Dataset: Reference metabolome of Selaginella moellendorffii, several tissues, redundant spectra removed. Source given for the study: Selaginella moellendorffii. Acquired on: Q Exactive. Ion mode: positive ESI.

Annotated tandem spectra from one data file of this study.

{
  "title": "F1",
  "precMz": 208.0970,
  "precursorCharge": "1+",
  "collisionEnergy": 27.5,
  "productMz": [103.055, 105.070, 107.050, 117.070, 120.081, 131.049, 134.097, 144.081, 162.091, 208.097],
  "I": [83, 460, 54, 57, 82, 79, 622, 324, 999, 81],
  "label": ["C8H7+", "C8H9+", "C7H7O+", "C9H9+ (loss of C2H5NO3)", "C8H10N+ (loss of C3H4O3)", "C9H7O+ (loss of C2H7NO2)", "C9H12N+ (loss of C2H2O3)", "C10H10N+ (loss of CH2O2 + H2O)", "C10H12NO+ (loss of CH2O2)", "C11H14NO3+ (precursor)"]
}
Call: Ion C11H14NO3+, likely [M+H]+ of C11H13NO3; structure open. Confidence 0.94.

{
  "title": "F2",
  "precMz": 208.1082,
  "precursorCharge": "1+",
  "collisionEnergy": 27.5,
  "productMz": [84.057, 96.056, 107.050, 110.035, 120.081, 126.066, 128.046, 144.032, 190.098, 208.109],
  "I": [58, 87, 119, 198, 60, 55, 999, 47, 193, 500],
  "label": ["C3H6N3+", "C4H6N3+", "C7H7O+", "C4H4N3O+ (loss of C6H10O)", "C8H10N+ (loss of C2H4N2O2)", "C5H8N3O+ (loss of C5H6O)", "C4H6N3O2+ (loss of C6H8)", "", "C10H12N3O+ (loss of H2O)", "C10H14N3O2+ (precursor)"]
}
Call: Ion C10H14N3O2+, likely [M+H]+ of C10H13N3O2; structure open. Confidence 0.84.

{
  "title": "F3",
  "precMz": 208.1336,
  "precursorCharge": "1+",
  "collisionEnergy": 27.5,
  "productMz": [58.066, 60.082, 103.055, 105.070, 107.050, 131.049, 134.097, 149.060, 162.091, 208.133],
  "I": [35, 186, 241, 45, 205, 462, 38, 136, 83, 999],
  "label": ["C3H8N+", "C3H10N+", "C8H7+", "C8H9+", "C7H7O+", "C9H7O+ (loss of C3H11NO)", "C9H12N+ (loss of C3H6O2)", "C9H9O2+ (loss of C3H9N)", "C10H12NO+ (loss of C2H6O)", "C12H18NO2+ (precursor)"]
}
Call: The ion is C12H18NO2+. Confidence 1.00.

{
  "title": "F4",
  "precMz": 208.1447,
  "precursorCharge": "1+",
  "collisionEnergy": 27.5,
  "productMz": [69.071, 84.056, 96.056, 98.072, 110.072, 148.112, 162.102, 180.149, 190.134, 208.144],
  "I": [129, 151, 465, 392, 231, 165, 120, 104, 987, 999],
  "label": ["C5H9+", "C3H6N3+", "C4H6N3+", "C4H8N3+", "C5H8N3+ (loss of C6H10O)", "C10H14N+ (loss of CH4N2O)", "C9H12N3+ (loss of C2H6O)", "C10H18N3+ (loss of CO)", "C11H16N3+ (loss of H2O)", "C11H18N3O+ (precursor)"]
}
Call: Ion C11H18N3O+, likely [M+H]+ of C11H17N3O; structure open. Confidence 0.84.

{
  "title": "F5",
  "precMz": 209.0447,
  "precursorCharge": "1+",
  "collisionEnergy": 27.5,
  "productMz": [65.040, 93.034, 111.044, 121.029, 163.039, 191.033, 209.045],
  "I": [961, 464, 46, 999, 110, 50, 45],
  "label": ["C5H5+", "C6H5O+", "C6H7O2+ (loss of C4H2O3)", "C7H5O2+ (loss of C3H4O3)", "C9H7O3+ (loss of CH2O2)", "C10H7O4+ (loss of H2O)", "C10H9O5+ (precursor)"]
}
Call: The ion is C10H9O5+. Confidence 1.00.
Possible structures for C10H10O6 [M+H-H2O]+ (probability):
Chorismic acid, C=C(OC1C=C(C(=O)O)C=CC1O)C(=O)O (17%)
none of these (83%)

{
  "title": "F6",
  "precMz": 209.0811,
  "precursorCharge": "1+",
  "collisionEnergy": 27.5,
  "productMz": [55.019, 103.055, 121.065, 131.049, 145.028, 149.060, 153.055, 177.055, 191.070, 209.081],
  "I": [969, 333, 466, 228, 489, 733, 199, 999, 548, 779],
  "label": ["C3H3O+", "C8H7+", "C8H9O+ (loss of C3H4O3)", "C9H7O+ (loss of C2H6O3)", "C9H5O2+ (loss of C2H8O2)", "C9H9O2+ (loss of C2H4O2)", "C8H9O3+ (*c1cc(OC)c(O)c(OC)c1)", "C10H9O3+ feruloyl acylium", "C11H11O3+ (loss of H2O)", "C11H13O4+ (precursor)"]
}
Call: [M+H]+ of Sinapaldehyde (C11H12O4); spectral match. c1(OC)cc(C=CC=O)cc(OC)c1O

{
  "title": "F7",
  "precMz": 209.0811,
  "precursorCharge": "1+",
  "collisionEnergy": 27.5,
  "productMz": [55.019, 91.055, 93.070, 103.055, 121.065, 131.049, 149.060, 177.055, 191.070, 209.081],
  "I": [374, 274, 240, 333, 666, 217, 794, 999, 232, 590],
  "label": ["C3H3O+", "C7H7+", "C7H9+", "C8H7+", "C8H9O+ (loss of C3H4O3)", "C9H7O+ (loss of C2H6O3)", "C9H9O2+ (loss of C2H4O2)", "C10H9O3+ (loss of CH4O)", "C11H11O3+ (loss of H2O)", "C11H13O4+ (precursor)"]
}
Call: Level 3: C11H12O4 | [M+H]+ | Sinapaldehyde or isomer | COc1cc(C=CC=O)cc(OC)c1O

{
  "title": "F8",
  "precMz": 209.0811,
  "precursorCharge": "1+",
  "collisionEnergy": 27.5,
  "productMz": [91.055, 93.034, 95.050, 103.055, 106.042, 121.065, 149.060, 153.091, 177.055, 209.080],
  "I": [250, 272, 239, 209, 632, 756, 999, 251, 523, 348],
  "label": ["C7H7+", "C6H5O+", "C6H7O+", "C8H7+", "C7H6O+•", "C8H9O+ (loss of C3H4O3)", "C9H9O2+ (loss of C2H4O2)", "C9H13O2+ (loss of C2O2)", "C10H9O3+ (loss of CH4O)", "C11H13O4+ (precursor)"]
}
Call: The ion is C11H13O4+. Confidence 1.00.

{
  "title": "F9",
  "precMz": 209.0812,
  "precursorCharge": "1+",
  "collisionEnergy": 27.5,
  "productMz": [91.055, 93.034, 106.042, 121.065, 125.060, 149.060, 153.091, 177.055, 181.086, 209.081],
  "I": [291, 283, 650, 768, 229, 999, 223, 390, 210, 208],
  "label": ["C7H7+", "C6H5O+", "C7H6O+•", "C8H9O+ (loss of C3H4O3)", "C7H9O2+ (loss of C4H4O2)", "C9H9O2+ (loss of C2H4O2)", "C9H13O2+ (loss of C2O2)", "C10H9O3+ (loss of CH4O)", "C10H13O3+ (loss of CO)", "C11H13O4+ (precursor)"]
}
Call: The ion is C11H13O4+. Confidence 1.00.

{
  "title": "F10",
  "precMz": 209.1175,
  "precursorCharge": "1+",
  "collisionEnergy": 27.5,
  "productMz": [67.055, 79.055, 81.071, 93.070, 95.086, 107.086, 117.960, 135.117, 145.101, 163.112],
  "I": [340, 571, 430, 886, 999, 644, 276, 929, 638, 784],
  "label": ["C5H7+", "C6H7+", "C6H9+", "C7H9+", "C7H11+", "C8H11+", "", "C10H15+ (loss of C2H2O3)", "C11H13+ (loss of CH2O2 + H2O)", "C11H15O+ (loss of CH2O2)"]
}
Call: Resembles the [M+H]+ spectrum of Dihydroactinidiolide (CC1(C)CCCC2(C)OC(=O)C=C12, m/z 181.1223); the precursor differs by +CO. (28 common, 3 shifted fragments) Likely C12H16O3, observed as [M+H]+. Treat the relationship as a lead only.

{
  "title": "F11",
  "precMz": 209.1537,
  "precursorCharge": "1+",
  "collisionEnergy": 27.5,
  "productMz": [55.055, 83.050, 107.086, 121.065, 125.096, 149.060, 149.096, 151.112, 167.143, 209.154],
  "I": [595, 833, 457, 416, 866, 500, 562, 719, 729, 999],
  "label": ["C4H7+", "C5H7O+", "C8H11+", "C8H9O+ (loss of C5H12O)", "C8H13O+ (loss of C5H8O)", "", "C10H13O+ (loss of C3H8O)", "C10H15O+ (loss of C3H6O)", "C11H19O+ (loss of C2H2O)", "C13H21O2+ (precursor)"]
}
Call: The ion is C13H21O2+. Confidence 1.00.

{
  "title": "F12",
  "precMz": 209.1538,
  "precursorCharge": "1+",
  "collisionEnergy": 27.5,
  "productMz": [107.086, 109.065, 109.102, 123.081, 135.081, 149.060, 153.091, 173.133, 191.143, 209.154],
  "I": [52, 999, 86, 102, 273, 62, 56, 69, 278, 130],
  "label": ["C8H11+", "C7H9O+", "C8H13+", "C8H11O+ (loss of C5H10O)", "C9H11O+ (loss of C4H10O)", "", "C9H13O2+ (loss of C4H8)", "C13H17+ (loss of 2 H2O)", "C13H19O+ (loss of H2O)", "C13H21O2+ (precursor)"]
}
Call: Ion C13H21O2+, likely [M+H]+ of C13H20O2; structure open. Confidence 0.83.

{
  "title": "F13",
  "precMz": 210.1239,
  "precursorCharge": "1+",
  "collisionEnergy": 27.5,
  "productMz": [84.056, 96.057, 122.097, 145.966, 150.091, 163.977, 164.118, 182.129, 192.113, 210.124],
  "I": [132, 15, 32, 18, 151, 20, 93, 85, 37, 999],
  "label": ["C3H6N3+", "C4H6N3+", "C8H12N+ (loss of C2H4N2O2)", "", "C9H12NO+ (loss of CH4N2O)", "", "C9H14N3+ (loss of CH2O2)", "C9H16N3O+ (loss of CO)", "C10H14N3O+ (loss of H2O)", "C10H16N3O2+ (precursor)"]
}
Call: Ion C10H16N3O2+, likely [M+H]+ of C10H15N3O2; structure open. Confidence 0.77.

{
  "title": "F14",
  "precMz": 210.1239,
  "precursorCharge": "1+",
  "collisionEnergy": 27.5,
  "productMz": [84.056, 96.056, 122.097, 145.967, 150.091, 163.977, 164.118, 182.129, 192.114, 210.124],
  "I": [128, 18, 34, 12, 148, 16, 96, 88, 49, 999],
  "label": ["C3H6N3+", "C4H6N3+", "C8H12N+ (loss of C2H4N2O2)", "", "C9H12NO+ (loss of CH4N2O)", "", "C9H14N3+ (loss of CH2O2)", "C9H16N3O+ (loss of CO)", "C10H14N3O+ (loss of H2O)", "C10H16N3O2+ (precursor)"]
}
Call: Ion C10H16N3O2+, likely [M+H]+ of C10H15N3O2; structure open. Confidence 0.77.

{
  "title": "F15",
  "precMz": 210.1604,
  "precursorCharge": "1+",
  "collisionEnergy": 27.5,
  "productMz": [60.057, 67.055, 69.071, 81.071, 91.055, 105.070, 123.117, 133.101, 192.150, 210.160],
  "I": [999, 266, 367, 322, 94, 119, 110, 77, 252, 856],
  "label": ["", "C5H7+", "C5H9+", "C6H9+", "C7H7+", "C8H9+", "C9H15+ (loss of C2H5N3O)", "C10H13+ (loss of CH7N3O)", "C11H18N3+ (loss of H2O)", "C11H20N3O+ (precursor)"]
}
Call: The ion is C11H20N3O+. Confidence 0.90.
Possible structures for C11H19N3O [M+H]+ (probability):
N-(diaminomethylidene)-3,7-dimethylocta-2,6-dienamide, CC(C)=CCCC(C)=CC(=O)NC(=N)N (24%)
CC1CC(=NNC(N)=O)C2CC1C2(C)C (6%)
2-imino-7,9-dimethyl-1,3-diazaspiro[5.5]undecan-4-one, CC1CCC2(CC(=O)NC(=N)N2)C(C)C1 (5%)
none of these (65%)

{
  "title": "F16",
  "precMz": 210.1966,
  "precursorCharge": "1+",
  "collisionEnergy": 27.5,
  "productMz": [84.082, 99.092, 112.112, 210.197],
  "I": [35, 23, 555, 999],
  "label": ["C5H10N+", "C5H11N2+", "C7H14N+ (loss of C5H10N2)", "C12H24N3+ (precursor)"]
}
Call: Ion C12H24N3+, likely [M+H]+ of C12H23N3; structure open. Confidence 0.92.

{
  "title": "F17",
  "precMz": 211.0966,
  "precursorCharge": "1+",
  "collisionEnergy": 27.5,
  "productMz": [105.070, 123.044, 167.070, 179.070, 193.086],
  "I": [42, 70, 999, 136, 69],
  "label": ["C8H9+", "", "C9H11O3+ (loss of C2H4O)", "C10H11O3+ (loss of CH4O)", "C11H13O3+ (loss of H2O)"]
}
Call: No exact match. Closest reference: 1-(2-hydroxy-4,6-dimethoxyphenyl)-2-methoxyethan-1-one, COCC(=O)c1c(O)cc(OC)cc1OC ([M+H]+ 227.0914), shifted by -15.9949 (-O). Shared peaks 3, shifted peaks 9. Likely C11H14O4, observed as [M+H]+. The scaffold is a hypothesis.

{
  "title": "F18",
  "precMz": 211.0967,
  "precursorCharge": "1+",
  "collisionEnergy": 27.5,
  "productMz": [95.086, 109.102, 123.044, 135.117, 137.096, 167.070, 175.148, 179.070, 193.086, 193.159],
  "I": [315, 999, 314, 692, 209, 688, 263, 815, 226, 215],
  "label": ["C7H11+", "C8H13+", "C7H7O2+ (loss of C4H8O2)", "", "C9H13O+ (loss of C2H2O3)", "C9H11O3+ (loss of C2H4O)", "", "C10H11O3+ (loss of CH4O)", "C11H13O3+ (loss of H2O)", ""]
}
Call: Ion C11H15O4+, likely [M+H]+ of C11H14O4; structure open. Confidence 0.86.

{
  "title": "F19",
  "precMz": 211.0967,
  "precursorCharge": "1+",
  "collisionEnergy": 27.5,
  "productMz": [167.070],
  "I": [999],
  "label": ["C9H11O3+ (loss of C2H4O)"]
}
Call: Ion C11H15O4+, likely [M+H]+ of C11H14O4; structure open. Likely class: Phenols. Confidence 0.84.

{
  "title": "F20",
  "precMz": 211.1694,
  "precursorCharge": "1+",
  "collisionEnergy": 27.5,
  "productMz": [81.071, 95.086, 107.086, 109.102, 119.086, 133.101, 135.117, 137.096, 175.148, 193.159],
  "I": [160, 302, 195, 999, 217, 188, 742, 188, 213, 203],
  "label": ["C6H9+", "C7H11+", "C8H11+", "C8H13+", "", "C10H13+ (loss of C3H10O2)", "C10H15+ (loss of C3H8O2)", "C9H13O+ (loss of C4H10O)", "C13H19+ (loss of 2 H2O)", "C13H21O+ (loss of H2O)"]
}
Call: Ion C13H23O2+, likely [M+H]+ of C13H22O2; structure open. Confidence 0.83.

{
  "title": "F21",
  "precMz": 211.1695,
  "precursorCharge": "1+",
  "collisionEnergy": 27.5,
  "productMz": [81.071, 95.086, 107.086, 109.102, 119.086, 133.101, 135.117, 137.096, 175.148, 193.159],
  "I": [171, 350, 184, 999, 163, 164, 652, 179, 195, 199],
  "label": ["C6H9+", "C7H11+", "C8H11+", "C8H13+", "", "C10H13+ (loss of C3H10O2)", "C10H15+ (loss of C3H8O2)", "C9H13O+ (loss of C4H10O)", "C13H19+ (loss of 2 H2O)", "C13H21O+ (loss of H2O)"]
}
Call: The ion is C13H23O2+. Confidence 1.00.

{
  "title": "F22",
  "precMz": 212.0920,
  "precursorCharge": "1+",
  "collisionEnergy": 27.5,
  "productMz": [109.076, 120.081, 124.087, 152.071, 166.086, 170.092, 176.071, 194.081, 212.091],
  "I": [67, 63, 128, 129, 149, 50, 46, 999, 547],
  "label": ["", "C8H10N+ (loss of C2H4O4)", "", "C8H10NO2+ (loss of C2H4O2)", "C9H12NO2+ (loss of CH2O2)", "", "C10H10NO2+ (loss of 2 H2O)", "C10H12NO3+ (loss of H2O)", "C10H14NO4+ (precursor)"]
}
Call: Ion C10H14NO4+, likely [M+H]+ of C10H13NO4; structure open. Confidence 0.92.

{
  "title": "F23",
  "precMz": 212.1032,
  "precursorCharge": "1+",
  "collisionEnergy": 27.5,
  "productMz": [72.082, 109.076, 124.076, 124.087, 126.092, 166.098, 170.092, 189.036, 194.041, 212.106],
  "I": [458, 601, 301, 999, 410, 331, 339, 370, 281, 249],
  "label": ["C4H10N+", "C6H9N2+", "C7H10NO+ (loss of C2H4N2O2)", "C6H10N3+ (loss of C3H4O3)", "C7H12NO+ (loss of C2H2N2O2)", "C8H12N3O+ (loss of CH2O2)", "C7H12N3O2+ (loss of C2H2O)", "", "", "C9H14N3O3+ (precursor)"]
}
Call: Ion C9H14N3O3+, likely [M+H]+ of C9H13N3O3; structure open. Confidence 0.99.
Possible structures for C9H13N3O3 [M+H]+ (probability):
N-Acetyl-3-methylhistidine, CC(=O)NC(Cc1cncn1C)C(=O)O (20%)
N-Acetyl-1-methyl-histidine, CC(=O)NC(Cc1cn(C)cn1)C(=O)O (16%)
none of these (64%)

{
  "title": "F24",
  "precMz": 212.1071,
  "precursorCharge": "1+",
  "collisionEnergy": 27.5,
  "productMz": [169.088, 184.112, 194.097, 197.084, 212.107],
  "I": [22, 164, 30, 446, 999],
  "label": ["", "C13H14N+ (loss of CO)", "C14H12N+ (loss of H2O)", "C13H11NO+•", "C14H14NO+ (precursor)"]
}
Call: Ion C14H14NO+, likely [M+H]+ of C14H13NO; structure open. Confidence 0.90.
Possible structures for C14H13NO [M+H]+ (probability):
3,4-dimethyl-9H-carbazol-1-ol, Cc1cc(O)c2[nH]c3ccccc3c2c1C (7%)
4-methyl-6,11-dihydrobenzo[c][1,5]benzoxazepine, Cc1cccc2c1OCc1ccccc1N2 (3%)
none of these (90%)

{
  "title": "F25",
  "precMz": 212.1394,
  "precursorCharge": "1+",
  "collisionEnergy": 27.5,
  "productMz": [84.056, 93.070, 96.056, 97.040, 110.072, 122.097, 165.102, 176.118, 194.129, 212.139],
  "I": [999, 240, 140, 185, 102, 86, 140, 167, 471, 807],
  "label": ["C3H6N3+", "C7H9+", "C4H6N3+", "C4H5N2O+", "C5H8N3+", "C8H12N+ (loss of C2H6N2O2)", "C9H13N2O+ (loss of CH5NO)", "C10H14N3+ (loss of 2 H2O)", "C10H16N3O+ (loss of H2O)", "C10H18N3O2+ (precursor)"]
}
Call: Ion C10H18N3O2+, likely [M+H]+ of C10H17N3O2; structure open. Confidence 0.94.

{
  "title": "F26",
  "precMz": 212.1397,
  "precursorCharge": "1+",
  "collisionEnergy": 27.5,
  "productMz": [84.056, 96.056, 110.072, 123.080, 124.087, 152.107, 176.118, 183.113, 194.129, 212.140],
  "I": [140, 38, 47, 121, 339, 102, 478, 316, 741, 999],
  "label": ["C3H6N3+", "C4H6N3+", "C5H8N3+", "C8H11O+ (loss of C2H7N3O)", "C6H10N3+ (loss of C4H8O2)", "C9H14NO+ (loss of CH4N2O)", "C10H14N3+ (loss of 2 H2O)", "C9H15N2O2+ (loss of CH3N)", "C10H16N3O+ (loss of H2O)", "C10H18N3O2+ (precursor)"]
}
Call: Ion C10H18N3O2+, likely [M+H]+ of C10H17N3O2; structure open. Confidence 0.92.

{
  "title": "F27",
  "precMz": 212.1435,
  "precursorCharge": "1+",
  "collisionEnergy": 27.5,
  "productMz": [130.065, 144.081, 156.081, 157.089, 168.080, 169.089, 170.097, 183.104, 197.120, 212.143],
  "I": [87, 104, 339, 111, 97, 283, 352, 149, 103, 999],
  "label": ["C9H8N+ (loss of C6H10)", "C10H10N+ (loss of C5H8)", "C11H10N+ (loss of C4H8)", "C11H11N+•", "C12H10N+ (loss of C3H8)", "C12H11N+•", "C12H12N+ (loss of C3H6)", "C13H13N+•", "C14H15N+•", "C15H18N+ (precursor)"]
}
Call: The ion is C15H18N+. Confidence 1.00.

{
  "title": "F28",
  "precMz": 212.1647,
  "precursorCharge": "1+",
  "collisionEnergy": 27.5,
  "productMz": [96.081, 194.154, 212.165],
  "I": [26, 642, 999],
  "label": ["C6H10N+", "C12H20NO+ (loss of H2O)", "C12H22NO2+ (precursor)"]
}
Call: The ion is C12H22NO2+. Confidence 0.99.

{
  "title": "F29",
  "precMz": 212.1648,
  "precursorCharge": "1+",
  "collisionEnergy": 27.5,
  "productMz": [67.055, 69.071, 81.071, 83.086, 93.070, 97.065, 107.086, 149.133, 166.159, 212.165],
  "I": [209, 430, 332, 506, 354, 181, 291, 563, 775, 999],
  "label": ["C5H7+", "C5H9+", "C6H9+", "C6H11+", "C7H9+", "C6H9O+", "C8H11+", "C11H17+ (loss of CH5NO2)", "C11H20N+ (loss of CH2O2)", "C12H22NO2+ (precursor)"]
}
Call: The ion is C12H22NO2+. Confidence 1.00.
Possible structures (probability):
azacyclotridecane-2,13-dione, O=C1CCCCCCCCCCC(=O)N1 as [M+H]+ (16%)
12-amino-12-oxododecanoic acid, NC(=O)CCCCCCCCCCC(=O)O as [M+H-H2O]+ (in silico) (9%)
none of these (75%)

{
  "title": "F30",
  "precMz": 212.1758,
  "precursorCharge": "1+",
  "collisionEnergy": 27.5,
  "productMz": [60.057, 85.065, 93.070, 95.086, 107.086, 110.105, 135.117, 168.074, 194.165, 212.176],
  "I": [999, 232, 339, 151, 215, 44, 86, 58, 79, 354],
  "label": ["", "C5H9O+", "C7H9+", "C7H11+", "C8H11+", "", "C10H15+ (loss of CH7N3O)", "", "C11H20N3+ (loss of H2O)", "C11H22N3O+ (precursor)"]
}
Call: Ion C11H22N3O+, likely [M+H]+ of C11H21N3O; structure open. Confidence 0.79.

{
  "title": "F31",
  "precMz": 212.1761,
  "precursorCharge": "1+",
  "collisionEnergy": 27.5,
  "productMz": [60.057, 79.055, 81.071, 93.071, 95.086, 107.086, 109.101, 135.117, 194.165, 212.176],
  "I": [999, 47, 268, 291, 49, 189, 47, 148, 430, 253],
  "label": ["", "C6H7+", "C6H9+", "C7H9+", "C7H11+", "C8H11+", "C8H13+", "C10H15+ (loss of CH7N3O)", "C11H20N3+ (loss of H2O)", "C11H22N3O+ (precursor)"]
}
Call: Ion C11H22N3O+, likely [M+H]+ of C11H21N3O; structure open. Confidence 0.80.

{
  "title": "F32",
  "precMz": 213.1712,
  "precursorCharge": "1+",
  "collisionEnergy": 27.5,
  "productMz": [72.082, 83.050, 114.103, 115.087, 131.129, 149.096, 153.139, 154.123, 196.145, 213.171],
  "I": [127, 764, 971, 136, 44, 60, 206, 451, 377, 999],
  "label": ["C4H10N+", "C5H7O+", "C5H12N3+ (loss of C5H9NO)", "C5H11N2O+ (loss of C5H10N2)", "", "", "C9H17N2+ (loss of CH4N2O)", "C9H16NO+ (loss of CH5N3)", "C10H18N3O+ (loss of NH3)", "C10H21N4O+ (precursor)"]
}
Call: Level 3: related to the [M+H]+ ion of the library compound, CCCCCCC(=O)NCCCCN=C(N)N, with -C2H6 (-30.0470 Da). (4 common, 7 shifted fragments) Likely C10H20N4O, observed as [M+H]+. The formula is firmer than the structure.

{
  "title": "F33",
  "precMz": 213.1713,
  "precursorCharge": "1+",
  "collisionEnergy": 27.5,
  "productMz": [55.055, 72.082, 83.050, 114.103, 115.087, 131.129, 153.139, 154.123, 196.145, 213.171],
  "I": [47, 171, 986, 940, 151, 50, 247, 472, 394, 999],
  "label": ["C4H7+", "C4H10N+", "C5H7O+", "C5H12N3+ (loss of C5H9NO)", "C5H11N2O+ (loss of C5H10N2)", "", "C9H17N2+ (loss of CH4N2O)", "C9H16NO+ (loss of CH5N3)", "C10H18N3O+ (loss of NH3)", "C10H21N4O+ (precursor)"]
}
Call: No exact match. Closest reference: a known compound, CCCCCCC(=O)NCCCCN=C(N)N ([M+H]+ 243.2179), shifted by -30.0470 (-C2H6). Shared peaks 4, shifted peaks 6. Formula C10H20N4O, [M+H]+. Treat the relationship as a lead only.

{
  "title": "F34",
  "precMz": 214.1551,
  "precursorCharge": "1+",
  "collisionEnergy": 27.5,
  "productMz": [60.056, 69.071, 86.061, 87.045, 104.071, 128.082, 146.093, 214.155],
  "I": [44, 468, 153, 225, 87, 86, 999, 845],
  "label": ["", "C5H9+", "C4H8NO+", "C4H7O2+", "C4H10NO2+", "C5H10N3O+ (loss of C5H10O)", "C5H12N3O2+ (loss of C5H8)", "C10H20N3O2+ (precursor)"]
}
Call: Ion C10H20N3O2+, likely [M+H]+ of C10H19N3O2; structure open. Confidence 0.98.
Possible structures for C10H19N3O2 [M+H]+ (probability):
CC(C)=CCNC(N)=NCCCC(=O)O (21%)
N-(3-carboxypropyl)-N-(3-methyl-2-butenyl) guanidine, CC(C)=CCN(CCCC(=O)O)C(=N)N (10%)
CC(C)=CCOC(=O)CCCN=C(N)N (in silico) (6%)
none of these (63%)

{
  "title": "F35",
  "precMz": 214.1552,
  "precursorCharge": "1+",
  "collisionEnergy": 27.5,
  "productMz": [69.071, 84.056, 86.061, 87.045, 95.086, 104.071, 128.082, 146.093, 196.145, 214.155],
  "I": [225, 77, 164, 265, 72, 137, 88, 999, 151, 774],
  "label": ["C5H9+", "C3H6N3+", "C4H8NO+", "C4H7O2+", "C7H11+", "C4H10NO2+", "C5H10N3O+ (loss of C5H10O)", "C5H12N3O2+ (loss of C5H8)", "C10H18N3O+ (loss of H2O)", "C10H20N3O2+ (precursor)"]
}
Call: The ion is C10H20N3O2+. Confidence 1.00.

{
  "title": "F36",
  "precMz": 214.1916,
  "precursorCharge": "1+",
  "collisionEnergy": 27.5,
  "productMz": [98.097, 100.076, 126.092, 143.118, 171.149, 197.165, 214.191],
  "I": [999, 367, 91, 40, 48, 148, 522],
  "label": ["C6H12N+", "C5H10NO+", "C7H12NO+ (loss of C4H12N2)", "C7H15N2O+ (loss of C4H9N)", "C9H19N2O+ (loss of C2H5N)", "C11H21N2O+ (loss of NH3)", "C11H24N3O+ (precursor)"]
}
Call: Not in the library, but it fragments like N1-Acetylspermidine (CC(=O)NCCCNCCCCN) offset by +26.0157 = +C2H2. 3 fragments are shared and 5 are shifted. So [M+H]+ of C11H23N3O. The scaffold is a hypothesis.

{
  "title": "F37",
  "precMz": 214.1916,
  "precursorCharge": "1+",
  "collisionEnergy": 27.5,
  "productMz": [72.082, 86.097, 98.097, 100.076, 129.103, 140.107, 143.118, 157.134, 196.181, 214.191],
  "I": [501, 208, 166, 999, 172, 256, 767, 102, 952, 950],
  "label": ["C4H10N+", "C5H12N+", "C6H12N+", "C5H10NO+", "C6H13N2O+ (loss of C5H11N)", "C8H14NO+ (loss of C3H10N2)", "C7H15N2O+ (loss of C4H9N)", "C8H17N2O+ (loss of C3H7N)", "C11H22N3+ (loss of H2O)", "C11H24N3O+ (precursor)"]
}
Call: Ion C11H24N3O+, likely [M+H]+ of C11H23N3O; structure open. Confidence 0.74.

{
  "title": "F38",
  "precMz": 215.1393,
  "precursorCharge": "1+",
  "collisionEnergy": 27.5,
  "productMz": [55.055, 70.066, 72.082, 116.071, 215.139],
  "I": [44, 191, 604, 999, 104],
  "label": ["C4H7+", "C4H8N+ pyrrolinium (proline/pyrrolidine immonium)", "C4H10N+ valine immonium", "C5H10NO2+ (*N1CCCC1C(=O)O)", "C10H19N2O3+ (precursor)"]
}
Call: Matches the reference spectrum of Valylproline. Formula C10H18N2O3, ion [M+H]+, structure C(C)(C)C(N)C(=O)N1CCCC1C(=O)O.
